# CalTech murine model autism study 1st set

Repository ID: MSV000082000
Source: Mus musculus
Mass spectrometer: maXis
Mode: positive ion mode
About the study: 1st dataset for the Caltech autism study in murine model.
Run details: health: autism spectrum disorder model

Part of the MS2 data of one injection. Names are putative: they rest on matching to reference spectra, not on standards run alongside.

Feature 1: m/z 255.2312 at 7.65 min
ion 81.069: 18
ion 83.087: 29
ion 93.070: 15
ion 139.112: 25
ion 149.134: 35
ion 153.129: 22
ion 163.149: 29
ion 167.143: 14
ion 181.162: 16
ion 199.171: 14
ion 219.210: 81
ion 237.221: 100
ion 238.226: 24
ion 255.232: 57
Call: The ion is C16H31O2+.
Assigned peaks: m/z 81.069 C6H9+ | m/z 93.070 C7H9+ | m/z 167.143 C11H19O+ (C5H12O lost) | m/z 219.210 C16H27+ (2 H2O lost) | m/z 237.221 C16H29O+ (H2O lost) | m/z 255.232 C16H31O2+ (precursor)

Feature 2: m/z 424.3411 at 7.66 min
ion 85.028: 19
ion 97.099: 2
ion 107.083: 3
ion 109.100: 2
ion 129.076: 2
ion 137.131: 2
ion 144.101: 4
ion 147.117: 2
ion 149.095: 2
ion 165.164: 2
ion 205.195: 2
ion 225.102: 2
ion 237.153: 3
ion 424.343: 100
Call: The ion is C25H46NO4+. Class: Fatty Acyls.
Assigned peaks: m/z 85.028 C4H5O2+ | m/z 109.100 C8H13+ | m/z 144.101 C7H14NO2+ | m/z 149.095 C10H13O+ | m/z 205.195 C15H25+ | m/z 424.343 C25H46NO4+ (precursor)

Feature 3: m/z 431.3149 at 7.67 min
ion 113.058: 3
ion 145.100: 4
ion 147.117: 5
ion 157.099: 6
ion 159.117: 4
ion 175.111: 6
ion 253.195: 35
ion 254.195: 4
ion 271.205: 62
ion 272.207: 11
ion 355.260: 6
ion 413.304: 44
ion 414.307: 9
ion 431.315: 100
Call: C27H43O4+; most likely C27H42O4 as [M+H]+. No structure assigned. Class: Steroids and steroid derivatives.
Assigned peaks: m/z 113.058 C6H9O2+ | m/z 145.100 C11H13+ | m/z 147.117 C11H15+ | m/z 159.117 C12H15+ | m/z 175.111 C12H15O+ | m/z 271.205 C19H27O+ | m/z 413.304 C27H41O3+ (H2O lost) | m/z 431.315 C27H43O4+ (precursor)

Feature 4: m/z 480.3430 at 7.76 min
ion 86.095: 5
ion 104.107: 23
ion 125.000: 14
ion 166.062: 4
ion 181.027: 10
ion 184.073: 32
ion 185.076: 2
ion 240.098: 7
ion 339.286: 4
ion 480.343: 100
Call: C24H51NO6P+; most likely C24H50NO6P as [M+H]+. No structure assigned. Class: Glycerophospholipids.
Assigned peaks: m/z 86.095 C5H12N+ | m/z 104.107 C5H14NO+ | m/z 125.000 C2H6O4P+ | m/z 166.062 C5H13NO3P+ | m/z 184.073 C5H15NO4P+ | m/z 240.098 C8H19NO5P+ | m/z 480.343 C24H51NO6P+ (precursor)

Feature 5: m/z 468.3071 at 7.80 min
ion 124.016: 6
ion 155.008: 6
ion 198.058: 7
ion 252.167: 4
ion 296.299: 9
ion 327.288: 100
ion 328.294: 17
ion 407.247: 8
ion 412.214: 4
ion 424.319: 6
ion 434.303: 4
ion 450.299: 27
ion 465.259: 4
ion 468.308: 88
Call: lysophosphatidylethanolamine; LPE 17:0; C22H46NO7P; [M+H]+. Branching and the place of the chain on the backbone are not determined.
Assigned peaks: m/z 124.016 C2H7NO3P+ | m/z 327.288 C20H39O3+ | m/z 468.308 C22H47NO7P+ (precursor)

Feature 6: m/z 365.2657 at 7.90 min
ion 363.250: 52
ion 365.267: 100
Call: Unassigned.

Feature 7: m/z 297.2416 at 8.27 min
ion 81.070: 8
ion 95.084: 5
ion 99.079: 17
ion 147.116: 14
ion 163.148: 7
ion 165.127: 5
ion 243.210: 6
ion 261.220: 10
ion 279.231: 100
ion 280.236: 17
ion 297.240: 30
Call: C18H33O3+; most likely C18H32O3 as [M+H]+. No structure assigned. Class: Fatty Acyls.
Assigned peaks: m/z 81.070 C6H9+ | m/z 95.084 C7H11+ | m/z 99.079 C6H11O+ | m/z 147.116 C11H15+ | m/z 163.148 C12H19+ | m/z 165.127 C11H17O+ | m/z 243.210 C18H27+ (3 H2O lost) | m/z 261.220 C18H29O+ (2 H2O lost) | m/z 279.231 C18H31O2+ (H2O lost) | m/z 297.240 C18H33O3+ (precursor)

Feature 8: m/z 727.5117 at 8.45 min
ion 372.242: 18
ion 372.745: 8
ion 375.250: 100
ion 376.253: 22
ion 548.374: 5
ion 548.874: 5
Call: The ion is C42H72NaO8+.

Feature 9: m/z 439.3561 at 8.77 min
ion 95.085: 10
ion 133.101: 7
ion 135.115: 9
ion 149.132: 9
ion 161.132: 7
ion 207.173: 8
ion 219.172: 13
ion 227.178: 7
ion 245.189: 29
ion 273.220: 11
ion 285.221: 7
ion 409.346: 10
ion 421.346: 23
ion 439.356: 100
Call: The ion is C30H47O2+.
Assigned peaks: m/z 95.085 C7H11+ | m/z 133.101 C10H13+ | m/z 135.115 C10H15+ | m/z 149.132 C11H17+ | m/z 161.132 C12H17+ | m/z 207.173 C14H23O+ | m/z 219.172 C15H23O+ | m/z 227.178 C17H23+ | m/z 245.189 C17H25O+ | m/z 273.220 C19H29O+ | m/z 409.346 C29H45O+ (CH2O lost) | m/z 421.346 C30H45O+ (H2O lost) | m/z 439.356 C30H47O2+ (precursor)

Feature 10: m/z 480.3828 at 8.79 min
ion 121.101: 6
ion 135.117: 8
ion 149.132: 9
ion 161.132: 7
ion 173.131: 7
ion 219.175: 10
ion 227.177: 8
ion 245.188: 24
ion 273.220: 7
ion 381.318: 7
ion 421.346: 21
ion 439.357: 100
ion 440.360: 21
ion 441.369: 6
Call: The ion is C32H50NO2+. This ion alone may not settle the call.
Assigned peaks: m/z 121.101 C9H13+ | m/z 135.117 C10H15+ | m/z 149.132 C11H17+ | m/z 161.132 C12H17+ | m/z 173.131 C13H17+ | m/z 273.220 C19H29O+ | m/z 439.357 C30H47O2+ (C2H3N lost)

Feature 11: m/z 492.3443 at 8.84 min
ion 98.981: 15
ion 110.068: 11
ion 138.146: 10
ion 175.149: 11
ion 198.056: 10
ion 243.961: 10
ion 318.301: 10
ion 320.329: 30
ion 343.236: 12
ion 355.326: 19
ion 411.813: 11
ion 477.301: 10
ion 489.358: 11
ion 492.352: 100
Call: No annotation.

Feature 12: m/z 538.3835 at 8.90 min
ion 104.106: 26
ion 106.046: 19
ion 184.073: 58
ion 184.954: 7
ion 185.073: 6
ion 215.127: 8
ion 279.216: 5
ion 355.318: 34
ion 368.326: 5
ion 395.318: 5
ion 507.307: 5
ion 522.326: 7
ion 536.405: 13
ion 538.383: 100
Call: LPC 19:0, C27H56NO7P, [M+H]+; lysophosphatidylcholine by its class-specific fragments.
Assigned peaks: m/z 104.106 C5H14NO+ | m/z 184.073 C5H15NO4P+ | m/z 215.127 C11H19O4+ | m/z 355.318 C22H43O3+ | m/z 538.383 C27H57NO7P+ (precursor)

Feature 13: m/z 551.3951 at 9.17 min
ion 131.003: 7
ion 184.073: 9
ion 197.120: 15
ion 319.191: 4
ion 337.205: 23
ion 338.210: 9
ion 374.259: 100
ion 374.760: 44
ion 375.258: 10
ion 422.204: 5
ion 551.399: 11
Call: The ion is C31H56N2O4P+. This ion alone may not settle the call.
Assigned peaks: m/z 184.073 C5H15NO4P+ | m/z 551.399 C31H56N2O4P+ (precursor)

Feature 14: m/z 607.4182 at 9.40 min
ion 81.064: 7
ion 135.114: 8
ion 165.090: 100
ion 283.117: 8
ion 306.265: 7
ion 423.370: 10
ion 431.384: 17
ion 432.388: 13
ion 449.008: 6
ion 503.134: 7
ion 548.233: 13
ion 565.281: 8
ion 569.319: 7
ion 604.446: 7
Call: The ion is C35H59O8+. Class: Prenol lipids.
Assigned peaks: m/z 165.090 C10H13O2+ | m/z 283.117 C14H19O6+

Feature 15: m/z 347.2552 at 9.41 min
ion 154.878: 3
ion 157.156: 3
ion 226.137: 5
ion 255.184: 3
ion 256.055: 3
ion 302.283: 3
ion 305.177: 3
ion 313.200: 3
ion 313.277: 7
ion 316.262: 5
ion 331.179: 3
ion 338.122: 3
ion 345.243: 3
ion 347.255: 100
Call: No annotation.

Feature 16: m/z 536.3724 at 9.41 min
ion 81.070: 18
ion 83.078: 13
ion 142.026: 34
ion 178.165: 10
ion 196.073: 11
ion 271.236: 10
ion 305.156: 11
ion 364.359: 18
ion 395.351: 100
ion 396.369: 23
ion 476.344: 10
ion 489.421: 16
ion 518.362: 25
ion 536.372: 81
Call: Fragments are those of a lysophosphatidylethanolamine. Mass fits LPE 22:1, C27H54NO7P, as [M+H]+.
Assigned peaks: m/z 81.070 C6H9+ | m/z 142.026 C2H9NO4P+ | m/z 196.073 C6H15NO4P+ | m/z 395.351 C25H47O3+ | m/z 536.372 C27H55NO7P+ (precursor)

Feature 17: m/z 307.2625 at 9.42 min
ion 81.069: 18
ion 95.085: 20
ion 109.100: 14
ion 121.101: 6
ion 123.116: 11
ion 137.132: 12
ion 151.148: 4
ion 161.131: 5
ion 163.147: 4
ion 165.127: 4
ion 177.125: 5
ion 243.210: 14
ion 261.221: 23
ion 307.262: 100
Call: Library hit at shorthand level: FA 18:3 ethyl ester | C20H34O2 | [M+H]+. Belongs to fatty acid ester.
Assigned peaks: m/z 81.069 C6H9+ | m/z 95.085 C7H11+ | m/z 109.100 C8H13+ | m/z 121.101 C9H13+ | m/z 123.116 C9H15+ | m/z 137.132 C10H17+ | m/z 151.148 C11H19+ | m/z 161.131 C12H17+ | m/z 163.147 C12H19+ | m/z 165.127 C11H17O+ | m/z 243.210 C18H27+ (C2H8O2 lost) | m/z 261.221 C18H29O+ (C2H6O lost) | m/z 307.262 C20H35O2+ (precursor)

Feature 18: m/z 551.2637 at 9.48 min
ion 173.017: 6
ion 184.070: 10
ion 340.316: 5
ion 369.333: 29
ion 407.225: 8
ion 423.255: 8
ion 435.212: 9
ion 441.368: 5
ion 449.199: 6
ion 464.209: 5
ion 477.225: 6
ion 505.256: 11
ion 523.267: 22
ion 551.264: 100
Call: No confident match or formula.

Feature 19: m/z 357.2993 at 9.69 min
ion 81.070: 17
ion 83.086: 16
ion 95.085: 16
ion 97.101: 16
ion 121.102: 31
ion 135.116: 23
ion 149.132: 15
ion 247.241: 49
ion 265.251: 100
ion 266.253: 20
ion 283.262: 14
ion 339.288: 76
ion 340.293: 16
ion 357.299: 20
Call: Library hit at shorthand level: MG 18:1 | C21H40O4 | [M+H]+. Compound class: monoacylglycerol.
Assigned peaks: m/z 81.070 C6H9+ | m/z 83.086 C6H11+ | m/z 95.085 C7H11+ | m/z 97.101 C7H13+ | m/z 135.116 C10H15+ | m/z 149.132 C11H17+ | m/z 247.241 C18H31+ | m/z 265.251 C18H33O+ (C3H8O3 lost) | m/z 283.262 C18H35O2+ (C3H6O2 lost) | m/z 339.288 C21H39O3+ (H2O lost) | m/z 357.299 C21H41O4+ (precursor)

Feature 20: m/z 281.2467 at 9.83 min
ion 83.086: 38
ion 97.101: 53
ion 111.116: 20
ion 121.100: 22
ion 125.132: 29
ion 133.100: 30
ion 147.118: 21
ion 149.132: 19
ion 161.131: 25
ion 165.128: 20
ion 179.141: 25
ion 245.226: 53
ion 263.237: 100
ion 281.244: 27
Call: The ion is C18H33O2+. Class: Fatty Acyls.
Assigned peaks: m/z 83.086 C6H11+ | m/z 97.101 C7H13+ | m/z 111.116 C8H15+ | m/z 121.100 C9H13+ | m/z 125.132 C9H17+ | m/z 133.100 C10H13+ | m/z 149.132 C11H17+ | m/z 245.226 C18H29+ (2 H2O lost) | m/z 263.237 C18H31O+ (H2O lost) | m/z 281.244 C18H33O2+ (precursor)

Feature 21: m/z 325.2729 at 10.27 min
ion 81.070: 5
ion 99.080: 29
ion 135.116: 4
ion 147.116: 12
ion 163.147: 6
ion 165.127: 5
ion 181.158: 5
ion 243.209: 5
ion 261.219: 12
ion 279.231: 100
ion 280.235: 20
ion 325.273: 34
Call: The ion is C20H37O3+. Class: Fatty Acyls.
Assigned peaks: m/z 81.070 C6H9+ | m/z 99.080 C6H11O+ | m/z 135.116 C10H15+ | m/z 147.116 C11H15+ | m/z 163.147 C12H19+ | m/z 165.127 C11H17O+ | m/z 181.158 C12H21O+ | m/z 243.209 C18H27+ (C2H10O3 lost) | m/z 261.219 C18H29O+ (C2H8O2 lost) | m/z 279.231 C18H31O2+ (C2H6O lost) | m/z 325.273 C20H37O3+ (precursor)

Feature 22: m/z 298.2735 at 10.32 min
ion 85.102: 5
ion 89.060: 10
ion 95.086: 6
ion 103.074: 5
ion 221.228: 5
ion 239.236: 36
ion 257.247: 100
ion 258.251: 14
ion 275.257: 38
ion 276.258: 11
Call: The ion is C18H36NO2+. This ion alone may not settle the call.
Assigned peaks: m/z 85.102 C6H13+ | m/z 95.086 C7H11+ | m/z 239.236 C16H31O+ (C2H5NO lost) | m/z 257.247 C16H33O2+ (C2H3N lost)

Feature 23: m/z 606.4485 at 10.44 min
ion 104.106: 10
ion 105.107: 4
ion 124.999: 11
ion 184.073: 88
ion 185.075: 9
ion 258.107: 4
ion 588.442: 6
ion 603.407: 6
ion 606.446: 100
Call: lysophosphatidylcholine; LPC 24:1; C32H64NO7P; [M+H]+.
Assigned peaks: m/z 104.106 C5H14NO+ | m/z 124.999 C2H6O4P+ | m/z 184.073 C5H15NO4P+ | m/z 606.446 C32H65NO7P+ (precursor)

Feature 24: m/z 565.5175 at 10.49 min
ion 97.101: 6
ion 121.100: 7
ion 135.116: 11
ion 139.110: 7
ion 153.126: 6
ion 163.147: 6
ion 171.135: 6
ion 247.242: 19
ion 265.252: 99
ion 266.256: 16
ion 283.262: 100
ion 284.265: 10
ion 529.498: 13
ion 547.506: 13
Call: The ion is C36H69O4+. Class: Fatty Acyls.
Assigned peaks: m/z 97.101 C7H13+ | m/z 121.100 C9H13+ | m/z 135.116 C10H15+ | m/z 153.126 C10H17O+ | m/z 163.147 C12H19+ | m/z 247.242 C18H31+ | m/z 265.252 C18H33O+ | m/z 283.262 C18H35O2+ | m/z 529.498 C36H65O2+ (2 H2O lost) | m/z 547.506 C36H67O3+ (H2O lost)

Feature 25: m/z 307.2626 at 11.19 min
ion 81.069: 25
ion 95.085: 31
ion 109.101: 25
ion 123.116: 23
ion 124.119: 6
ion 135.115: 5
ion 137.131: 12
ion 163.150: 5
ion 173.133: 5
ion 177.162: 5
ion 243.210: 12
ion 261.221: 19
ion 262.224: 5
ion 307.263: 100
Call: The ion is C20H35O2+.
Assigned peaks: m/z 81.069 C6H9+ | m/z 95.085 C7H11+ | m/z 109.101 C8H13+ | m/z 123.116 C9H15+ | m/z 135.115 C10H15+ | m/z 137.131 C10H17+ | m/z 243.210 C18H27+ (C2H8O2 lost) | m/z 261.221 C18H29O+ (C2H6O lost) | m/z 307.263 C20H35O2+ (precursor)

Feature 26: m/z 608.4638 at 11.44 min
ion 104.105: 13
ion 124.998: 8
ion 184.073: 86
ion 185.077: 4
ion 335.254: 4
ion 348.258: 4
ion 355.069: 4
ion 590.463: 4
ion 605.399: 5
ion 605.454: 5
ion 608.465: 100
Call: [M+H]+ of LPC 24:0, C32H66NO7P (rule-based lipid annotation).
Assigned peaks: m/z 124.998 C2H6O4P+ | m/z 184.073 C5H15NO4P+ | m/z 608.465 C32H67NO7P+ (precursor)

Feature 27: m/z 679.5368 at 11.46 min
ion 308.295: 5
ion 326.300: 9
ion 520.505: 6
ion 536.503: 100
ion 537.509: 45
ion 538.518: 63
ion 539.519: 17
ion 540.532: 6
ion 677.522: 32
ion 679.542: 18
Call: [M+H]+ of PE-Cer 34:0;O3, C36H75N2O7P.
Assigned peaks: m/z 520.505 C34H66NO2+ | m/z 536.503 C34H66NO3+ | m/z 538.518 C34H68NO3+ | m/z 540.532 C34H70NO3+ | m/z 679.542 C36H76N2O7P+ (precursor)

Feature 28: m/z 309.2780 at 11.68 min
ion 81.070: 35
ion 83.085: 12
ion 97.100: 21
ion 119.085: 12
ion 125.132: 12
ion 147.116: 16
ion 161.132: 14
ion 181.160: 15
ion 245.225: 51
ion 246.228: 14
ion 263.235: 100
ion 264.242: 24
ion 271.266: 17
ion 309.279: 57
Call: The ion is C20H37O2+. Class: Fatty Acyls.
Assigned peaks: m/z 81.070 C6H9+ | m/z 83.085 C6H11+ | m/z 97.100 C7H13+ | m/z 119.085 C9H11+ | m/z 125.132 C9H17+ | m/z 147.116 C11H15+ | m/z 161.132 C12H17+ | m/z 245.225 C18H29+ (C2H8O2 lost) | m/z 263.235 C18H31O+ (C2H6O lost) | m/z 309.279 C20H37O2+ (precursor)

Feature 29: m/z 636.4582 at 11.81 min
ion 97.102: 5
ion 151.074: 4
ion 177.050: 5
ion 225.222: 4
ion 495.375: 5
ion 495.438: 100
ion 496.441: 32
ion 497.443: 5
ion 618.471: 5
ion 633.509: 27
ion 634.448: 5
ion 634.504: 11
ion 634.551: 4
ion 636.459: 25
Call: Level 3: PE 28:0 | C33H66NO8P | [M+H]+. Sum composition; the individual chains are not resolved.
Assigned peaks: m/z 97.102 C7H13+ | m/z 151.074 C9H11O2+ | m/z 495.438 C31H59O4+ | m/z 636.459 C33H67NO8P+ (precursor)

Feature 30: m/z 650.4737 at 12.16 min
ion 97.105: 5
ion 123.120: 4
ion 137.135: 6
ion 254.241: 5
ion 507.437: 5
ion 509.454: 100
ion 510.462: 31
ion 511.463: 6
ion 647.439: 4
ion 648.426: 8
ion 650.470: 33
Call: [M+H]+ of PE 29:0, C34H68NO8P (rule-based lipid annotation).
Assigned peaks: m/z 507.437 C32H59O4+ | m/z 509.454 C32H61O4+ | m/z 650.470 C34H69NO8P+ (precursor)
